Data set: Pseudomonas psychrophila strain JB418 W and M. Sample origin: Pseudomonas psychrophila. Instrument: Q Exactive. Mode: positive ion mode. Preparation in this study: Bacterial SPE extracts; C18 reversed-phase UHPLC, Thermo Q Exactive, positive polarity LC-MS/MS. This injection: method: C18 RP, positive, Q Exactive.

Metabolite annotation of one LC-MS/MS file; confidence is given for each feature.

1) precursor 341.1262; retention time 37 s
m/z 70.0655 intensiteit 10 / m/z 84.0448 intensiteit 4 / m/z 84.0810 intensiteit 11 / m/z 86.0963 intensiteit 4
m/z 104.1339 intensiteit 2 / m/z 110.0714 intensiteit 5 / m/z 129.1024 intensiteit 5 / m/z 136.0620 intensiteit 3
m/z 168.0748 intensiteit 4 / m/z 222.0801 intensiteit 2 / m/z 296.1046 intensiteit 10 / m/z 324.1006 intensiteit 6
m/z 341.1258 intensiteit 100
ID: Likely formula C12H22N4O4S ([M+Na]+, ion C12H22N4NaO4S+). Class: Carboxylic acids and derivatives.
Annotated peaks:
- 341.1258 = C12H22N4NaO4S+ precursor
- 296.1046 = C11H19N3NaO3S+ loss of CH3NO
- 222.0801 = C8H16NO4S+
- 168.0748 = C5H11N3NaO2+
- 129.1024 = C6H13N2O+
- 110.0714 = C5H8N3+
- 86.0963 = C5H12N+
- 84.0810 = C5H10N+
- 84.0448 = C4H6NO+
- 70.0655 = C4H8N+
Structure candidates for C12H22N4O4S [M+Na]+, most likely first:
- CSCCC(NC(C)=O)C(=O)NC(CCC(N)=O)C(N)=O (in silico), p=0.12
- none of these, p=0.88

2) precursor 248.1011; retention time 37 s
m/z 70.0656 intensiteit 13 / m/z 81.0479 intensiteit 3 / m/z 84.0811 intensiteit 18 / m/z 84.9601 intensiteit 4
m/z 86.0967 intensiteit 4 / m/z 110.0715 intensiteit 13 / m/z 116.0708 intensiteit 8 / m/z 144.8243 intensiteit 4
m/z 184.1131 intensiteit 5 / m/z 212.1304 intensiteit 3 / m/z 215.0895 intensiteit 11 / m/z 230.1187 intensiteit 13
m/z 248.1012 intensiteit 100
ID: The ion is C10H15N3NaO3+. Another ion of the same compound would help confirm this.
Annotated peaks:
- 248.1012 = C10H15N3NaO3+ precursor
- 116.0708 = C5H10NO2+
- 110.0715 = C5H8N3+
- 86.0967 = C5H12N+
- 84.0811 = C5H10N+
- 70.0656 = C4H8N+

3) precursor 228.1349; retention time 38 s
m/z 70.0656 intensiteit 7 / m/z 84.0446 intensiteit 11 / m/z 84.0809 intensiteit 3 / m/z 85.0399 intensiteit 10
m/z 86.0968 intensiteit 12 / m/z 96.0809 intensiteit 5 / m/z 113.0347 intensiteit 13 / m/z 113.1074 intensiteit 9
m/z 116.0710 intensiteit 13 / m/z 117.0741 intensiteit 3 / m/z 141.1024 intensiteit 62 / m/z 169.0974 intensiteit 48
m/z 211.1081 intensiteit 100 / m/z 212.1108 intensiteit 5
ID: Likely formula C10H17N3O3 ([M+H]+, ion C10H18N3O3+).
Annotated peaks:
- 211.1081 = C10H15N2O3+ loss of NH3
- 169.0974 = C8H13N2O2+ loss of C2H5NO
- 141.1024 = C7H13N2O+ loss of C3H5NO2
- 116.0710 = C5H10NO2+
- 113.1074 = C6H13N2+
- 113.0347 = C4H5N2O2+
- 96.0809 = C6H10N+
- 86.0968 = C5H12N+
- 85.0399 = C3H5N2O+
- 84.0446 = C4H6NO+
- 70.0656 = C4H8N+
Structure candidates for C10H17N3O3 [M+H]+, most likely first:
- Cordycedipeptide A, CCC(C)C1NC(=O)C(CC(N)=O)NC1=O, p=0.39
- CC(C)CC1NC(=O)C(CC(N)=O)NC1=O, p=0.20
- none of these, p=0.41

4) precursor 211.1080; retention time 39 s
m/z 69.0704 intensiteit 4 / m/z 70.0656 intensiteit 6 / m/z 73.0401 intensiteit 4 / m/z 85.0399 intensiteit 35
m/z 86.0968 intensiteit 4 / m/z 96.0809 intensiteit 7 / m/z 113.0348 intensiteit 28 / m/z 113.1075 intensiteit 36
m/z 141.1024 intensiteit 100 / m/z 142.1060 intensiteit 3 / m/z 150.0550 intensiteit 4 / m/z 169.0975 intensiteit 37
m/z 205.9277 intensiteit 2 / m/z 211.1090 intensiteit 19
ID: The ion is C10H15N2O3+. Class: Carboxylic acids and derivatives.
Annotated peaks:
- 211.1090 = C10H15N2O3+ precursor
- 169.0975 = C8H13N2O2+ loss of C2H2O
- 141.1024 = C7H13N2O+ loss of C3H2O2
- 113.1075 = C6H13N2+ loss of C4H2O3
- 113.0348 = C4H5N2O2+ loss of C6H10O
- 96.0809 = C6H10N+
- 86.0968 = C5H12N+
- 85.0399 = C3H5N2O+
- 70.0656 = C4H8N+
Structure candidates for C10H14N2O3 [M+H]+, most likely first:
- 1-acetyl-3-(2-methylpropylidene)piperazine-2,5-dione, CC(=O)N1CC(=O)NC(=CC(C)C)C1=O, p=0.16
- none of these, p=0.84

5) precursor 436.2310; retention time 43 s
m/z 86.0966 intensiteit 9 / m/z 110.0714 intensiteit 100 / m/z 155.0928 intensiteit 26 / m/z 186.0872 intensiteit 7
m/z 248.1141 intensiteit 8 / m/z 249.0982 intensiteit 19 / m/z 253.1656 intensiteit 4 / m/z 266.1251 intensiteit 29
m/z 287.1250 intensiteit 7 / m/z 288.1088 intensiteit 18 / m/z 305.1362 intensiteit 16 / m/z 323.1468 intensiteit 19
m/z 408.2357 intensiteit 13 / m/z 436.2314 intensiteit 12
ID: Likely formula C19H29N7O5 ([M+H]+, ion C19H30N7O5+).
Annotated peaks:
- 436.2314 = C19H30N7O5+ precursor
- 408.2357 = C18H30N7O4+ loss of CO
- 323.1468 = C13H19N6O4+
- 305.1362 = C13H17N6O3+
- 288.1088 = C13H14N5O3+
- 287.1250 = C13H15N6O2+
- 266.1251 = C11H16N5O3+
- 253.1656 = C12H21N4O2+
- 249.0982 = C11H13N4O3+
- 248.1141 = C11H14N5O2+
- 186.0872 = C7H12N3O3+
- 155.0928 = C6H11N4O+
- 110.0714 = C5H8N3+
- 86.0966 = C5H12N+

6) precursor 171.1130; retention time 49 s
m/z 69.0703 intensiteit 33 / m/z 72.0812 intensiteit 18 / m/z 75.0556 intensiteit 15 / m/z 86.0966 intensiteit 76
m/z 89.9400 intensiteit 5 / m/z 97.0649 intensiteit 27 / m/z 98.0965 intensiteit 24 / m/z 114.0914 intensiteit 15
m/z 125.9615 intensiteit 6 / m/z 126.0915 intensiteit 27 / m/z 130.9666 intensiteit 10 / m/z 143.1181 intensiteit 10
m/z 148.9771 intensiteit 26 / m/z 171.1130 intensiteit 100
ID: Likely formula C8H14N2O2 ([M+H]+, ion C8H15N2O2+).
Annotated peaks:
- 171.1130 = C8H15N2O2+ precursor
- 143.1181 = C7H15N2O+ loss of CO
- 126.0915 = C7H12NO+ loss of CH3NO
- 114.0914 = C6H12NO+ loss of C2H3NO
- 98.0965 = C6H12N+ loss of C2H3NO2
- 97.0649 = C6H9O+ loss of C2H6N2O
- 86.0966 = C5H12N+ loss of C3H3NO2
- 75.0556 = C2H7N2O+ loss of C6H8O
- 72.0812 = C4H10N+ loss of C4H5NO2
- 69.0703 = C5H9+
Structure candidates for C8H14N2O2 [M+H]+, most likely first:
- 3,3-diethylpiperazine-2,5-dione, CCC1(CC)NC(=O)CNC1=O, p=0.33
- 5,5-diethyl-1,3-diazinane-4,6-dione, CCC1(CC)C(=O)NCNC1=O, p=0.18
- 3,3-diethylpiperazine-2,6-dione, CCC1(CC)NCC(=O)NC1=O, p=0.05
- none of these, p=0.44

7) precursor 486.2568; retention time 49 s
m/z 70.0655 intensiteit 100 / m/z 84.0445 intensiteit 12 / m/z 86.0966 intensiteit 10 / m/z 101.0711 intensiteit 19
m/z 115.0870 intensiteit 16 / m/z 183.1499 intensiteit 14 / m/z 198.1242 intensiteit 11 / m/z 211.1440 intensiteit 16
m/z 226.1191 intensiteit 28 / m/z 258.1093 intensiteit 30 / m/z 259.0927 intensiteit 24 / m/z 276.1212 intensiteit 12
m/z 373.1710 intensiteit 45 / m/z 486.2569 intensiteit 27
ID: Likely formula C21H35N5O8 ([M+H]+, ion C21H36N5O8+). Class: Polypeptides.
Annotated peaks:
- 486.2569 = C21H36N5O8+ precursor
- 259.0927 = C10H15N2O6+
- 258.1093 = C10H16N3O5+
- 226.1191 = C10H16N3O3+
- 211.1440 = C11H19N2O2+
- 198.1242 = C9H16N3O2+
- 183.1499 = C10H19N2O+
- 115.0870 = C5H11N2O+
- 101.0711 = C4H9N2O+
- 86.0966 = C5H12N+
- 84.0445 = C4H6NO+
- 70.0655 = C4H8N+
Structure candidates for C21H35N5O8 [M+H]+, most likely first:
- CCC(C)C(N)C(=O)N1CCCC1C(=O)NC(CCC(N)=O)C(=O)NC(CCC(=O)O)C(=O)O (in silico), p=0.07
- CC(C)CC(N)C(=O)N1CCCC1C(=O)NC(CCC(N)=O)C(=O)NC(CCC(=O)O)C(=O)O (in silico), p=0.03
- none of these, p=0.90

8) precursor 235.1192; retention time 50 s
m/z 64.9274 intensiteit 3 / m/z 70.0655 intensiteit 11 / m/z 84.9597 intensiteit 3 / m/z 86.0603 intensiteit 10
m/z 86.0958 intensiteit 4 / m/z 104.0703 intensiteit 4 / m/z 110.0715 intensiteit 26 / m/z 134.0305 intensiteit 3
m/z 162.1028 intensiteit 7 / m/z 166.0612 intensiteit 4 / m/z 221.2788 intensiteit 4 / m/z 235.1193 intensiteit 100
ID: The ion is C11H15N4O2+.
Annotated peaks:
- 235.1193 = C11H15N4O2+ precursor
- 166.0612 = C7H8N3O2+ loss of C4H7N
- 162.1028 = C9H12N3+ loss of C2H3NO2
- 110.0715 = C5H8N3+
- 104.0703 = C4H10NO2+
- 86.0958 = C5H12N+
- 86.0603 = C4H8NO+
- 70.0655 = C4H8N+

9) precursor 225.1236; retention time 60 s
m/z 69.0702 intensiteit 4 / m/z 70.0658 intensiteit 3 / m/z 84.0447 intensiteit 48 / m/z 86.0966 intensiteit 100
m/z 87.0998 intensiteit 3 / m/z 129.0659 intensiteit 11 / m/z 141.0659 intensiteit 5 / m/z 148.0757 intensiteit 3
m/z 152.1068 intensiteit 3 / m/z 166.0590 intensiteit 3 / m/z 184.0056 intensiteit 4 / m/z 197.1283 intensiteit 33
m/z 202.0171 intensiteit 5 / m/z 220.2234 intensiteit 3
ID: The ion is C11H17N2O3+.
Annotated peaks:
- 197.1283 = C10H17N2O2+ loss of CO
- 141.0659 = C6H9N2O2+ loss of C5H8O
- 129.0659 = C5H9N2O2+ loss of C6H8O
- 86.0966 = C5H12N+
- 84.0447 = C4H6NO+
Structure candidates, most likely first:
- Pyroglutamylleucine, CC(C)CC(NC(=O)C1CCC(=O)N1)C(=O)O as [M+H-H2O]+, p=0.14
- CC(C)CC1NC(=O)C(CCC(=O)O)NC1=O as [M+H-H2O]+, p=0.13
- CC(C)CC1NC(=O)C2CC(=O)CN2C1=O as [M+H]+ (in silico), p=0.03
- none of these, p=0.70

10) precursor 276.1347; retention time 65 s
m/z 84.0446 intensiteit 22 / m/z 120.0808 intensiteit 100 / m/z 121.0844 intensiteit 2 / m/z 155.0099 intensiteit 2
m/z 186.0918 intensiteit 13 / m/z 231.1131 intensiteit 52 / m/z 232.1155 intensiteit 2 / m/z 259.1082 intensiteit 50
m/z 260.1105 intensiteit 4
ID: The ion is C14H18N3O3+.
Annotated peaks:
- 259.1082 = C14H15N2O3+ loss of NH3
- 231.1131 = C13H15N2O2+ loss of CH3NO
- 186.0918 = C12H12NO+ loss of C2H6N2O2
- 120.0808 = C8H10N+
- 84.0446 = C4H6NO+
Structure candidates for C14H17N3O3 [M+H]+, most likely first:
- Cyclo(S-Phe-S-Gln), NC(=O)CCC1NC(=O)C(Cc2ccccc2)NC1=O, p=0.30
- none of these, p=0.70

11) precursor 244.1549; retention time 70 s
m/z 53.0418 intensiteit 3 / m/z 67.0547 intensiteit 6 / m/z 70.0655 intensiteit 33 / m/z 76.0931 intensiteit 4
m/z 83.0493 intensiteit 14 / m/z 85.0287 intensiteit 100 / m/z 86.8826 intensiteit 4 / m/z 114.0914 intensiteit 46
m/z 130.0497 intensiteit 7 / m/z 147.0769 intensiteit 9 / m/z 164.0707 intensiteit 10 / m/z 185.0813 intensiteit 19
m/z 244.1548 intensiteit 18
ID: The ion is C12H22NO4+. Class: Fatty Acyls.
Annotated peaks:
- 244.1548 = C12H22NO4+ precursor
- 185.0813 = C9H13O4+ loss of C3H9N
- 164.0707 = C9H10NO2+ loss of C3H12O2
- 130.0497 = C5H8NO3+
- 114.0914 = C6H12NO+
- 85.0287 = C4H5O2+
- 83.0493 = C5H7O+
- 70.0655 = C4H8N+
- 67.0547 = C5H7+

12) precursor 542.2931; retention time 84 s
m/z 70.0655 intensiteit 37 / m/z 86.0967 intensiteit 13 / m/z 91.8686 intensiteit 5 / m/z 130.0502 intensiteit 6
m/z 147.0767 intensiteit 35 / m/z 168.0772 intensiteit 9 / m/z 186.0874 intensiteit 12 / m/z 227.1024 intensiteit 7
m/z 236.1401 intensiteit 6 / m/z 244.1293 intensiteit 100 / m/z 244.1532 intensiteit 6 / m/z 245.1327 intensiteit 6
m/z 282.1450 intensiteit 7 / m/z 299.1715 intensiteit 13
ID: Likely formula C23H39N7O8 ([M+H]+, ion C23H40N7O8+).
Annotated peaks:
- 282.1450 = C13H20N3O4+
- 244.1293 = C10H18N3O4+
- 236.1401 = C12H18N3O2+
- 227.1024 = C10H15N2O4+
- 186.0874 = C7H12N3O3+
- 168.0772 = C7H10N3O2+
- 147.0767 = C5H11N2O3+
- 130.0502 = C5H8NO3+
- 86.0967 = C5H12N+
- 70.0655 = C4H8N+
Structure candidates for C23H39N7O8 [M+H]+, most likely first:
- CC(C)CC(NC(=O)CNC(=O)C(N)CCC(N)=O)C(=O)N1CCCC1C(=O)NC(CCC(N)=O)C(=O)O (in silico), p=0.10
- CCC(C)C(NC(=O)CNC(=O)C(N)CCC(N)=O)C(=O)N1CCCC1C(=O)NC(CCC(N)=O)C(=O)O (in silico), p=0.03
- none of these, p=0.87

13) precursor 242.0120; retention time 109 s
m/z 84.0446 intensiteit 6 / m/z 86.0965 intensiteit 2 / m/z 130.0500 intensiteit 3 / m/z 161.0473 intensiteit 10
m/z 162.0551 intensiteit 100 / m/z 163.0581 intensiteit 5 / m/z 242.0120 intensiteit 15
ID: Likely formula C9H7NO5S ([M+H]+, ion C9H8NO5S+).
Annotated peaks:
- 242.0120 = C9H8NO5S+ precursor
- 162.0551 = C9H8NO2+ loss of SO3
- 161.0473 = C9H7NO2+•
Structure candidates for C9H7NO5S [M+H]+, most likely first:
- (8-hydroxyquinolin-5-yl) hydrogen sulfate, O=S(=O)(O)Oc1ccc(O)c2ncccc12, p=0.18
- none of these, p=0.82

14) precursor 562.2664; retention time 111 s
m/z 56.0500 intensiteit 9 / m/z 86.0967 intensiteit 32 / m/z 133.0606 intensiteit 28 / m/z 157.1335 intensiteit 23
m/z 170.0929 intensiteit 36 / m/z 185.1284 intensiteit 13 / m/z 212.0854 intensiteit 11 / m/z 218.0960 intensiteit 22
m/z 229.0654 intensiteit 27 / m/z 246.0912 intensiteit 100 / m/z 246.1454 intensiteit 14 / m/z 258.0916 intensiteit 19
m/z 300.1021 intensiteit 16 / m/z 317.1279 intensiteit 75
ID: Likely formula C22H39N7O8S ([M+H]+, ion C22H40N7O8S+).
Annotated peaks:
- 246.1454 = C10H20N3O4+
- 212.0854 = C9H14N3OS+
- 185.1284 = C9H17N2O2+
- 170.0929 = C7H12N3O2+
- 157.1335 = C8H17N2O+
- 133.0606 = C4H9N2O3+
- 86.0967 = C5H12N+
- 56.0500 = C3H6N+
Structure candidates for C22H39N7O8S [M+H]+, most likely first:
- CSCCC(NC(=O)C(N)CC(N)=O)C(=O)NC(C)C(=O)NC(CC(C)C)C(=O)NC(CC(N)=O)C(=O)O (in silico), p=0.13
- none of these, p=0.87

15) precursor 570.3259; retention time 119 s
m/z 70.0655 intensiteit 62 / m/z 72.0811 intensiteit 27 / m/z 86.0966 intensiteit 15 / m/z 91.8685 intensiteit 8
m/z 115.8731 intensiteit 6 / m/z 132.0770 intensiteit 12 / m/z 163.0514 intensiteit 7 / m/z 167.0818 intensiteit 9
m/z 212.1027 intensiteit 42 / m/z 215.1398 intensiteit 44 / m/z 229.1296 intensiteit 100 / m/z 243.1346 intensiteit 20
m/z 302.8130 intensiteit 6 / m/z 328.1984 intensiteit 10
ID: Likely formula C25H43N7O8 ([M+H]+, ion C25H44N7O8+).
Annotated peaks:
- 328.1984 = C14H26N5O4+
- 243.1346 = C11H19N2O4+
- 229.1296 = C9H17N4O3+
- 215.1398 = C10H19N2O3+
- 212.1027 = C9H14N3O3+
- 167.0818 = C8H11N2O2+
- 163.0514 = C8H7N2O2+
- 132.0770 = C4H10N3O2+
- 86.0966 = C5H12N+
- 72.0811 = C4H10N+
- 70.0655 = C4H8N+

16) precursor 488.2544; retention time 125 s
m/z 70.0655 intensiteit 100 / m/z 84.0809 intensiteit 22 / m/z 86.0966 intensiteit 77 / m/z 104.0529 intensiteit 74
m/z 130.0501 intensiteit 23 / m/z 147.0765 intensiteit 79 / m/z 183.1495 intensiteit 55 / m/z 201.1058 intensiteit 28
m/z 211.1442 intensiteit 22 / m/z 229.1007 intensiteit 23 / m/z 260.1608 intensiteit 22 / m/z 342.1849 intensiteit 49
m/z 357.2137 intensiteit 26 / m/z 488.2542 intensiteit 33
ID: Likely formula C21H37N5O6S ([M+H]+, ion C21H38N5O6S+).
Annotated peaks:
- 488.2542 = C21H38N5O6S+ precursor
- 357.2137 = C16H29N4O5+
- 342.1849 = C16H28N3O3S+
- 260.1608 = C11H22N3O4+
- 211.1442 = C11H19N2O2+
- 201.1058 = C9H17N2OS+
- 183.1495 = C10H19N2O+
- 147.0765 = C5H11N2O3+
- 130.0501 = C5H8NO3+
- 104.0529 = C4H10NS+
- 86.0966 = C5H12N+
- 84.0809 = C5H10N+
- 70.0655 = C4H8N+
Structure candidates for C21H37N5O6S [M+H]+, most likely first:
- CCC(C)C(NC(=O)C1CCCN1C(=O)C(N)CCSC)C(=O)NC(CCC(N)=O)C(=O)O (in silico), p=0.09
- CSCCC(N)C(=O)N1CCCC1C(=O)NC(CC(C)C)C(=O)NC(CCC(N)=O)C(=O)O (in silico), p=0.03
- none of these, p=0.88

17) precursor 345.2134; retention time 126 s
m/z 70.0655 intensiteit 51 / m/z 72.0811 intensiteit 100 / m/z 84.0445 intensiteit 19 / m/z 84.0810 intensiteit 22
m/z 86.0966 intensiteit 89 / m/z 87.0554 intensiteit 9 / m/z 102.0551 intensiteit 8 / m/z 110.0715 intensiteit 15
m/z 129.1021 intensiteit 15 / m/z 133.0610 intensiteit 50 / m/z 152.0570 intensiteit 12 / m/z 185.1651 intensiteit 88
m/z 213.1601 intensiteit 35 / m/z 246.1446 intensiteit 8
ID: Likely formula C15H28N4O5 ([M+H]+, ion C15H29N4O5+).
Annotated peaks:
- 246.1446 = C10H20N3O4+ loss of C5H9NO
- 213.1601 = C11H21N2O2+
- 185.1651 = C10H21N2O+
- 133.0610 = C4H9N2O3+
- 129.1021 = C6H13N2O+
- 110.0715 = C5H8N3+
- 102.0551 = C4H8NO2+
- 87.0554 = C3H7N2O+
- 86.0966 = C5H12N+
- 84.0810 = C5H10N+
- 84.0445 = C4H6NO+
- 72.0811 = C4H10N+
- 70.0655 = C4H8N+
Structure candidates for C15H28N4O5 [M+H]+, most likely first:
- Val-Leu-Asn, CC(C)CC(NC(=O)C(N)C(C)C)C(=O)NC(CC(N)=O)C(=O)O, p=0.21
- Val-Ile-Asn, CCC(C)C(NC(=O)C(N)C(C)C)C(=O)NC(CC(N)=O)C(=O)O, p=0.08
- none of these, p=0.71

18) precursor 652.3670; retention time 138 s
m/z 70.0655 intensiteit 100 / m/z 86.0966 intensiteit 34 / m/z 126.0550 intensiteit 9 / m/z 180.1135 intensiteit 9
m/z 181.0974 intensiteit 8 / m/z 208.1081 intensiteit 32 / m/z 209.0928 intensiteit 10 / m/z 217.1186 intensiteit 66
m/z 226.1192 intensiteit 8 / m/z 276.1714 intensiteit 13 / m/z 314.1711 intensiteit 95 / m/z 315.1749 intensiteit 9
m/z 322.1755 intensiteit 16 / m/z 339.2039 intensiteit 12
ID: Likely formula C30H49N7O9 ([M+H]+, ion C30H50N7O9+).
Annotated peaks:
- 339.2039 = C16H27N4O4+
- 322.1755 = C14H22N6O3+•
- 314.1711 = C14H24N3O5+
- 276.1714 = C15H22N3O2+
- 226.1192 = C10H16N3O3+
- 217.1186 = C9H17N2O4+
- 209.0928 = C10H13N2O3+
- 208.1081 = C10H14N3O2+
- 181.0974 = C9H13N2O2+
- 180.1135 = C9H14N3O+
- 126.0550 = C6H8NO2+
- 86.0966 = C5H12N+
- 70.0655 = C4H8N+

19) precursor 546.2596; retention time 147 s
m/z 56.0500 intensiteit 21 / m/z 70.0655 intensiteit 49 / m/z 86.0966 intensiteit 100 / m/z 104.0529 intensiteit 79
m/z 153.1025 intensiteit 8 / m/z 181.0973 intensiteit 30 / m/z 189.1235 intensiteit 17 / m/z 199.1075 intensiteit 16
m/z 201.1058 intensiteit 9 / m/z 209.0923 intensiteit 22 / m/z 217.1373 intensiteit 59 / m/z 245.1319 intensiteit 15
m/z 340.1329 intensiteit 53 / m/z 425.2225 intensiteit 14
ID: Likely formula C23H39N5O8S ([M+H]+, ion C23H40N5O8S+). Class: Polypeptides.
Annotated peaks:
- 425.2225 = C20H33N4O4S+
- 340.1329 = C15H22N3O4S+
- 217.1373 = C10H21N2OS+
- 209.0923 = C10H13N2O3+
- 201.1058 = C9H17N2OS+
- 199.1075 = C9H15N2O3+
- 189.1235 = C8H17N2O3+
- 181.0973 = C9H13N2O2+
- 153.1025 = C8H13N2O+
- 104.0529 = C4H10NS+
- 86.0966 = C5H12N+
- 70.0655 = C4H8N+
- 56.0500 = C3H6N+
Structure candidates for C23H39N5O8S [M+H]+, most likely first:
- CSCCC(NC(=O)C1CCCN1C(=O)C(N)CCC(=O)O)C(=O)NC(CC(C)C)C(=O)NCC(=O)O (in silico), p=0.12
- CCC(C)C(NC(=O)C(CCSC)NC(=O)C1CCCN1C(=O)C(N)CCC(=O)O)C(=O)NCC(=O)O (in silico), p=0.04
- none of these, p=0.84

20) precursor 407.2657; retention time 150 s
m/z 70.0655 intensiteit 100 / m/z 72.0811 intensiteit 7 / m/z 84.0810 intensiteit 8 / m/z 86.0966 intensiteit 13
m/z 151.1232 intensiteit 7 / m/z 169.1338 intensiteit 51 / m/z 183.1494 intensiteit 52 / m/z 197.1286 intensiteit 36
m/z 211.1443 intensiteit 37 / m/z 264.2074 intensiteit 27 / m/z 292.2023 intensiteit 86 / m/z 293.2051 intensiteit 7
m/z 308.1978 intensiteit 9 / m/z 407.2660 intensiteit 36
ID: The ion is C21H35N4O4+.
Annotated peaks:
- 407.2660 = C21H35N4O4+ precursor
- 308.1978 = C16H26N3O3+ loss of C5H9NO
- 292.2023 = C16H26N3O2+
- 264.2074 = C15H26N3O+
- 211.1443 = C11H19N2O2+
- 197.1286 = C10H17N2O2+
- 183.1494 = C10H19N2O+
- 169.1338 = C9H17N2O+
- 151.1232 = C9H15N2+
- 86.0966 = C5H12N+
- 84.0810 = C5H10N+
- 72.0811 = C4H10N+
- 70.0655 = C4H8N+

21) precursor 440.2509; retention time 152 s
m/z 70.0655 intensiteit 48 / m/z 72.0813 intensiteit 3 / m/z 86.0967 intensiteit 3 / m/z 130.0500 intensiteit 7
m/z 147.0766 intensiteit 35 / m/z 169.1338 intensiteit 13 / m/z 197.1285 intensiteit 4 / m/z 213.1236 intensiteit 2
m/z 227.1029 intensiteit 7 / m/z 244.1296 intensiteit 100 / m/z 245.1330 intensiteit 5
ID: Likely formula C20H33N5O6 ([M+H]+, ion C20H34N5O6+).
Annotated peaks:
- 244.1296 = C10H18N3O4+
- 227.1029 = C10H15N2O4+
- 197.1285 = C10H17N2O2+
- 169.1338 = C9H17N2O+
- 147.0766 = C5H11N2O3+
- 130.0500 = C5H8NO3+
- 70.0655 = C4H8N+
Structure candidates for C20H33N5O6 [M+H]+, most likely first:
- CC(C)C(NC(=O)C1CCCN1)C(=O)N1CCCC1C(=O)NC(CCC(N)=O)C(=O)O (in silico), p=0.22
- none of these, p=0.78

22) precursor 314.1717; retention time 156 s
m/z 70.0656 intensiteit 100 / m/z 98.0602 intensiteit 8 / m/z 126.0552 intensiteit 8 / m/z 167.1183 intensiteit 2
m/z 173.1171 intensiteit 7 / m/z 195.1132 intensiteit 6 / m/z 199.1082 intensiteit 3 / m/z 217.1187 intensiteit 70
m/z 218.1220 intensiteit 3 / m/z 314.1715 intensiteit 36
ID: The ion is C14H24N3O5+.
Annotated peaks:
- 314.1715 = C14H24N3O5+ precursor
- 217.1187 = C9H17N2O4+ loss of C5H7NO
- 195.1132 = C10H15N2O2+
- 173.1171 = C9H17O3+
- 126.0552 = C6H8NO2+
- 98.0602 = C5H8NO+
- 70.0656 = C4H8N+

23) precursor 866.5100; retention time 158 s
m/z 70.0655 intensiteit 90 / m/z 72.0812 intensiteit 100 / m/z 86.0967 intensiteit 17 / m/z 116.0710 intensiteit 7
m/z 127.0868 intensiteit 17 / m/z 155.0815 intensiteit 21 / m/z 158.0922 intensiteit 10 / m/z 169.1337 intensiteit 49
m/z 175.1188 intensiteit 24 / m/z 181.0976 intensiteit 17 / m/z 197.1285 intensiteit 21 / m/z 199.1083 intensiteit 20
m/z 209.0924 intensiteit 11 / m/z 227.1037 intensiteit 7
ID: Likely formula C39H67N11O11 ([M+H]+, ion C39H68N11O11+).
Annotated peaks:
- 209.0924 = C10H13N2O3+
- 199.1083 = C9H15N2O3+
- 197.1285 = C10H17N2O2+
- 181.0976 = C9H13N2O2+
- 175.1188 = C6H15N4O2+
- 169.1337 = C9H17N2O+
- 158.0922 = C6H12N3O2+
- 155.0815 = C7H11N2O2+
- 127.0868 = C6H11N2O+
- 116.0710 = C5H10NO2+
- 86.0967 = C5H12N+
- 72.0812 = C4H10N+
- 70.0655 = C4H8N+
Structure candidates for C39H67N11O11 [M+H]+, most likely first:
- CC(C)CC(NC(=O)C(NC(=O)C1CCCN1C(=O)C(N)CCC(=O)O)C(C)C)C(=O)NCC(=O)N1CCCC1C(=O)NC(C(=O)NC(CCCN=C(N)N)C(=O)O)C(C)C, p=0.35
- none of these, p=0.65

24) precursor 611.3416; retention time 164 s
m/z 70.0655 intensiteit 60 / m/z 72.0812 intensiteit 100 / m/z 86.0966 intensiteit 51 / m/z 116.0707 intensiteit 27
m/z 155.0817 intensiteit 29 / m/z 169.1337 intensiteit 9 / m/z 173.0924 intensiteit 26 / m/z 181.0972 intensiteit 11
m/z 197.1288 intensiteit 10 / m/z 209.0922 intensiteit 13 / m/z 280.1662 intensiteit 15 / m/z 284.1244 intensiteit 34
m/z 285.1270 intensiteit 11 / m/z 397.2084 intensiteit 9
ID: Likely formula C28H46N6O9 ([M+H]+, ion C28H47N6O9+).
Annotated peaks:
- 397.2084 = C18H29N4O6+
- 284.1244 = C12H18N3O5+
- 280.1662 = C14H22N3O3+
- 209.0922 = C10H13N2O3+
- 197.1288 = C10H17N2O2+
- 181.0972 = C9H13N2O2+
- 173.0924 = C7H13N2O3+
- 169.1337 = C9H17N2O+
- 155.0817 = C7H11N2O2+
- 116.0707 = C5H10NO2+
- 86.0966 = C5H12N+
- 72.0812 = C4H10N+
- 70.0655 = C4H8N+
Structure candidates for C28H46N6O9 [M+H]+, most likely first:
- CC(C)CC(NC(=O)C(NC(=O)C1CCCN1C(=O)C(N)CCC(=O)O)C(C)C)C(=O)NCC(=O)N1CCCC1C(=O)O (in silico), p=0.09
- CCC(C)C(NC(=O)C(NC(=O)C1CCCN1C(=O)C(N)CCC(=O)O)C(C)C)C(=O)NCC(=O)N1CCCC1C(=O)O (in silico), p=0.05
- none of these, p=0.86

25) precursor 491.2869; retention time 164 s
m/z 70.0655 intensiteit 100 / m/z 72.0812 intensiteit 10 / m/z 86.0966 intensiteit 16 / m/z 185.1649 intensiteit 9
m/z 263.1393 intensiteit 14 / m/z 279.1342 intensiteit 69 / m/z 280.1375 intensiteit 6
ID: Likely formula C25H38N4O6 ([M+H]+, ion C25H39N4O6+).
Annotated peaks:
- 279.1342 = C14H19N2O4+
- 263.1393 = C14H19N2O3+
- 185.1649 = C10H21N2O+
- 86.0966 = C5H12N+
- 72.0812 = C4H10N+
- 70.0655 = C4H8N+
Structure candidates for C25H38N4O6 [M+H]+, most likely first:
- CCC(C)C(N)C(=O)NC(C(=O)N1CCCC1C(=O)NC(Cc1ccc(O)cc1)C(=O)O)C(C)C (in silico), p=0.08
- CCC(C)C(NC(=O)C(N)C(C)C)C(=O)N1CCCC1C(=O)NC(Cc1ccc(O)cc1)C(=O)O (in silico), p=0.03
- none of these, p=0.89

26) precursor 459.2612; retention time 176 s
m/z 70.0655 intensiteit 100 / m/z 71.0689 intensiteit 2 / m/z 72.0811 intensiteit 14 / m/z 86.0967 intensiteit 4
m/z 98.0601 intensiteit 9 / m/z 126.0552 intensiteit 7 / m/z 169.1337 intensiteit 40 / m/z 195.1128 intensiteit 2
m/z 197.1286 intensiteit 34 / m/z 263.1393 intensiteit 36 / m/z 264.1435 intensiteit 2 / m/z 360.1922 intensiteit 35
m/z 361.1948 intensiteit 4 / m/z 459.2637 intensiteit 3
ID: Likely formula C24H34N4O5 ([M+H]+, ion C24H35N4O5+).
Annotated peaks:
- 459.2637 = C24H35N4O5+ precursor
- 360.1922 = C19H26N3O4+ loss of C5H9NO
- 263.1393 = C14H19N2O3+
- 197.1286 = C10H17N2O2+
- 169.1337 = C9H17N2O+
- 126.0552 = C6H8NO2+
- 98.0601 = C5H8NO+
- 72.0811 = C4H10N+
- 70.0655 = C4H8N+
Structure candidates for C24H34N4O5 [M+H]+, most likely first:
- CC(C)C(N)C(=O)N1CCCC1C(=O)N1CCCC1C(=O)NC(Cc1ccccc1)C(=O)O (in silico), p=0.22
- none of these, p=0.78

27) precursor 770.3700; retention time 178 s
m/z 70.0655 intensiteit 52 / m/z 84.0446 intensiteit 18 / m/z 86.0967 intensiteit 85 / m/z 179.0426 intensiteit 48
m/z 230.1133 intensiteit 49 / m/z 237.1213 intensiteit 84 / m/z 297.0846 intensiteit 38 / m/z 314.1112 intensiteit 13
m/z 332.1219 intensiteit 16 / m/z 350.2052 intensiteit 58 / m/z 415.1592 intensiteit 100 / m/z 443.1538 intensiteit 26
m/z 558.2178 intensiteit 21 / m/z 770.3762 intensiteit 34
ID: Likely formula C35H53N7O11 ([M+Na]+, ion C35H53N7NaO11+). Another ion of the same compound would help confirm this.
Annotated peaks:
- 770.3762 = C35H53N7NaO11+ precursor
- 350.2052 = C16H29N3NaO4+
- 332.1219 = C14H19N3NaO5+
- 314.1112 = C14H17N3NaO4+
- 297.0846 = C14H14N2NaO4+
- 237.1213 = C10H18N2NaO3+
- 179.0426 = C6H8N2NaO3+
- 86.0967 = C5H12N+
- 84.0446 = C4H6NO+
- 70.0655 = C4H8N+

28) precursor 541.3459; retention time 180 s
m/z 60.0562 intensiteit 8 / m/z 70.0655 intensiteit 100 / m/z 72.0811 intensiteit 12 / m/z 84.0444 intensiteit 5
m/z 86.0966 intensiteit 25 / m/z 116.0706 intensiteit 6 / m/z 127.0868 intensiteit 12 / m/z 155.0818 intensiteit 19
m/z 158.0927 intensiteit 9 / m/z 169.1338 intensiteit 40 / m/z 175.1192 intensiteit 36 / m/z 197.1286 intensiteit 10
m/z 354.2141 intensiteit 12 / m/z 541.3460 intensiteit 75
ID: Likely formula C24H44N8O6 ([M+H]+, ion C24H45N8O6+). Class: Polypeptides.
Annotated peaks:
- 541.3460 = C24H45N8O6+ precursor
- 354.2141 = C16H28N5O4+
- 197.1286 = C10H17N2O2+
- 175.1192 = C6H15N4O2+
- 169.1338 = C9H17N2O+
- 158.0927 = C6H12N3O2+
- 155.0818 = C7H11N2O2+
- 127.0868 = C6H11N2O+
- 116.0706 = C5H10NO2+
- 86.0966 = C5H12N+
- 84.0444 = C4H6NO+
- 72.0811 = C4H10N+
- 70.0655 = C4H8N+

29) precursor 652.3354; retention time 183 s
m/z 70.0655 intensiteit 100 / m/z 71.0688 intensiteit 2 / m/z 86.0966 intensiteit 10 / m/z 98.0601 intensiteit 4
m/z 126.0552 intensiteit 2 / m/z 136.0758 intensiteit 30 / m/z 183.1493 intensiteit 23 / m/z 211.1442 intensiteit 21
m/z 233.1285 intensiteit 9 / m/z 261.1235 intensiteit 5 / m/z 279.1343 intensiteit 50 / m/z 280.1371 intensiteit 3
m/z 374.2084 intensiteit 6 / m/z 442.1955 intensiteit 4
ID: Likely formula C34H45N5O8 ([M+H]+, ion C34H46N5O8+).
Annotated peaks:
- 374.2084 = C20H28N3O4+
- 279.1343 = C14H19N2O4+
- 261.1235 = C14H17N2O3+
- 233.1285 = C13H17N2O2+
- 211.1442 = C11H19N2O2+
- 183.1493 = C10H19N2O+
- 136.0758 = C8H10NO+
- 86.0966 = C5H12N+
- 70.0655 = C4H8N+
Structure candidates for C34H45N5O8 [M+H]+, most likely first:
- CC(C)CC(N)C(=O)N1CCCC1C(=O)NC(Cc1ccc(O)cc1)C(=O)N1CCCC1C(=O)NC(Cc1ccc(O)cc1)C(=O)O, p=0.45
- CCC(C)C(N)C(=O)N1CCCC1C(=O)NC(Cc1ccc(O)cc1)C(=O)N1CCCC1C(=O)NC(Cc1ccc(O)cc1)C(=O)O (in silico), p=0.05
- none of these, p=0.50

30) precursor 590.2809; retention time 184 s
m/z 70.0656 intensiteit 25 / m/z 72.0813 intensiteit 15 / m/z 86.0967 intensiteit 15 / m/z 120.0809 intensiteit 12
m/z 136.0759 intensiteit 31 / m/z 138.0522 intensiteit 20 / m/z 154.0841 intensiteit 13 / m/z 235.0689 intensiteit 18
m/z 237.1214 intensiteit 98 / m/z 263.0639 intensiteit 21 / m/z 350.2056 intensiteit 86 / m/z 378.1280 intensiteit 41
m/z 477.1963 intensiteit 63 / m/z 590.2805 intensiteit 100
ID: Likely formula C26H41N5O9 ([M+Na]+, ion C26H41N5NaO9+).
Annotated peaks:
- 590.2805 = C26H41N5NaO9+ precursor
- 477.1963 = C20H30N4NaO8+
- 378.1280 = C15H21N3NaO7+
- 350.2056 = C16H29N3NaO4+
- 263.0639 = C10H12N2NaO5+
- 237.1214 = C10H18N2NaO3+
- 235.0689 = C9H12N2NaO4+
- 154.0841 = C6H13NNaO2+
- 138.0522 = C5H9NNaO2+
- 136.0759 = C8H10NO+
- 120.0809 = C8H10N+
- 86.0967 = C5H12N+
- 72.0813 = C4H10N+
- 70.0656 = C4H8N+

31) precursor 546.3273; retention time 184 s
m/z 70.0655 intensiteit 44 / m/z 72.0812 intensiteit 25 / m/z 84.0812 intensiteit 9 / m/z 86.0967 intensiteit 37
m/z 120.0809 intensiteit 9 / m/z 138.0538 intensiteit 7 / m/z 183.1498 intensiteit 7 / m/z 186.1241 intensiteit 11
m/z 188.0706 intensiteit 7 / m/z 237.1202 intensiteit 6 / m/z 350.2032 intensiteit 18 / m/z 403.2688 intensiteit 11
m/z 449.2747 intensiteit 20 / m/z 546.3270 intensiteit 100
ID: Likely formula C26H45N5O6 ([M+Na]+, ion C26H45N5NaO6+).
Annotated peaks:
- 546.3270 = C26H45N5NaO6+ precursor
- 449.2747 = C21H38N4NaO5+ loss of C5H7NO
- 403.2688 = C20H36N4NaO3+
- 350.2032 = C13H28N5O6+
- 237.1202 = C7H17N4O5+
- 188.0706 = C11H10NO2+
- 186.1241 = C8H16N3O2+
- 183.1498 = C10H19N2O+
- 138.0538 = C5H6N4O+•
- 120.0809 = C8H10N+
- 86.0967 = C5H12N+
- 84.0812 = C5H10N+
- 72.0812 = C4H10N+
- 70.0655 = C4H8N+
Structure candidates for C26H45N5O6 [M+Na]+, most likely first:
- CCC(C)C(N)C(=O)NC(C(=O)N1CCCC1C(=O)NC(C(=O)N1CCCC1C(=O)O)C(C)C)C(C)C (in silico), p=0.08
- CC(C)CC(NC(=O)C(N)C(C)C)C(=O)N1CCCC1C(=O)NC(C(=O)N1CCCC1C(=O)O)C(C)C, p=0.05
- CC(C)CC(N)C(=O)NC(C(=O)N1CCCC1C(=O)NC(C(=O)N1CCCC1C(=O)O)C(C)C)C(C)C (in silico), p=0.04
- none of these, p=0.83

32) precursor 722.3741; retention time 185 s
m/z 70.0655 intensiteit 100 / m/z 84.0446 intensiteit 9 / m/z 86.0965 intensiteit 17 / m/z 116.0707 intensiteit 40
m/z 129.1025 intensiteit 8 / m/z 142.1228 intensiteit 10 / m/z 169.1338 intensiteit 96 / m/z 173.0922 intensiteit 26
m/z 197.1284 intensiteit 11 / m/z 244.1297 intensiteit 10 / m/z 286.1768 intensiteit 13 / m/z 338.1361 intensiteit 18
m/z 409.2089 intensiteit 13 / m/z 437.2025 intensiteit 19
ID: Likely formula C33H51N7O11 ([M+H]+, ion C33H52N7O11+).
Annotated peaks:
- 409.2089 = C19H29N4O6+
- 286.1768 = C13H24N3O4+
- 244.1297 = C10H18N3O4+
- 197.1284 = C10H17N2O2+
- 173.0922 = C7H13N2O3+
- 169.1338 = C9H17N2O+
- 142.1228 = C8H16NO+
- 129.1025 = C6H13N2O+
- 116.0707 = C5H10NO2+
- 86.0965 = C5H12N+
- 84.0446 = C4H6NO+
- 70.0655 = C4H8N+

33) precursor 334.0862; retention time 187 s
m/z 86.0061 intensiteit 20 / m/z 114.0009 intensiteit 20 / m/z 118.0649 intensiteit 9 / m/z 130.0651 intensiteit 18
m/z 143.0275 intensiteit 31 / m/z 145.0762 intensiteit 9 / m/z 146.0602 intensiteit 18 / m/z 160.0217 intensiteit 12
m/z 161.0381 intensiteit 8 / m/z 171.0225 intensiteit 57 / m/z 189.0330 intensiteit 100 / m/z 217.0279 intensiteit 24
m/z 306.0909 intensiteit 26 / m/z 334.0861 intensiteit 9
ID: Likely formula C15H15N3O4S ([M+H]+, ion C15H16N3O4S+).
Annotated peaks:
- 334.0861 = C15H16N3O4S+ precursor
- 306.0909 = C14H16N3O3S+ loss of CO
- 217.0279 = C7H9N2O4S+
- 160.0217 = C9H6NS+
- 146.0602 = C9H8NO+
- 145.0762 = C9H9N2+
- 143.0275 = C5H7N2OS+
- 130.0651 = C9H8N+
- 118.0649 = C8H8N+
- 114.0009 = C4H4NOS+
- 86.0061 = C3H4NS+
Structure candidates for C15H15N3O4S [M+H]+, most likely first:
- O=C(O)CNC(=O)C1CSC(c2c[nH]c3ccccc23)C(=O)N1 (in silico), p=0.15
- O=CN1C(C(=O)NCC(=O)O)CSC1c1c[nH]c2ccccc12 (in silico), p=0.03
- none of these, p=0.82
